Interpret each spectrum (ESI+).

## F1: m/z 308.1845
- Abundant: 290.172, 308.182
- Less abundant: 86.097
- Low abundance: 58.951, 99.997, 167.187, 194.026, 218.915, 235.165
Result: Ion formula C15H27NNaO4+; adduct and structure open. Another ion of the same compound would help confirm this. RT = 40.7 min.
Annotated peaks: m/z 86.097 C5H12N+ | m/z 235.165 C13H24NaO2+ | m/z 290.172 C15H25NNaO3+ | m/z 308.182 precursor

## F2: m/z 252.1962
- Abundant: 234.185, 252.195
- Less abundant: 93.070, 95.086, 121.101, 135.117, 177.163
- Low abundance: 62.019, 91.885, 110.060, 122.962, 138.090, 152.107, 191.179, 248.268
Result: Ion formula C15H26NO2+; adduct and structure open. RT = 40.7 min.
Annotated peaks: m/z 93.070 C7H9+ | m/z 95.086 C7H11+ | m/z 110.060 C6H8NO+ | m/z 121.101 C9H13+ | m/z 135.117 C10H15+ | m/z 138.090 C8H12NO+ | m/z 152.107 C9H14NO+ | m/z 177.163 C13H21+ | m/z 191.179 C14H23+ | m/z 234.185 C15H24NO+ | m/z 252.195 precursor

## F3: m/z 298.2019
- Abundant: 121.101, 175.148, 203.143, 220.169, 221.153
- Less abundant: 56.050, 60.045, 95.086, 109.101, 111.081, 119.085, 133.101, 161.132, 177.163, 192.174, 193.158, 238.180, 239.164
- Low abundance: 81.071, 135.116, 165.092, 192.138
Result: Likely formula C16H27NO4 ([M+H]+, ion C16H28NO4+). RT = 40.7 min.
Annotated peaks: m/z 56.050 C3H6N+ | m/z 60.045 C2H6NO+ | m/z 81.071 C6H9+ | m/z 95.086 C7H11+ | m/z 109.101 C8H13+ | m/z 111.081 C7H11O+ | m/z 119.085 C9H11+ | m/z 121.101 C9H13+ | m/z 133.101 C10H13+ | m/z 135.116 C10H15+ | m/z 161.132 C12H17+ | m/z 165.092 C10H13O2+ | m/z 175.148 C13H19+ | m/z 177.163 C13H21+ | m/z 192.138 C12H18NO+ | m/z 192.174 C13H22N+ | m/z 193.158 C13H21O+ | m/z 203.143 C14H19O+ | m/z 220.169 C14H22NO+ | m/z 221.153 C14H21O2+ | m/z 238.180 C14H24NO2+ | m/z 239.164 C14H23O3+

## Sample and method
Sample origin: Streptomyces coelicolor
Mass spectrometer: Diones UltiMate 3000
Preparation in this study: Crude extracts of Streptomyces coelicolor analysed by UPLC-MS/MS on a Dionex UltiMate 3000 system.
Dataset: Streptomyces data August 2019
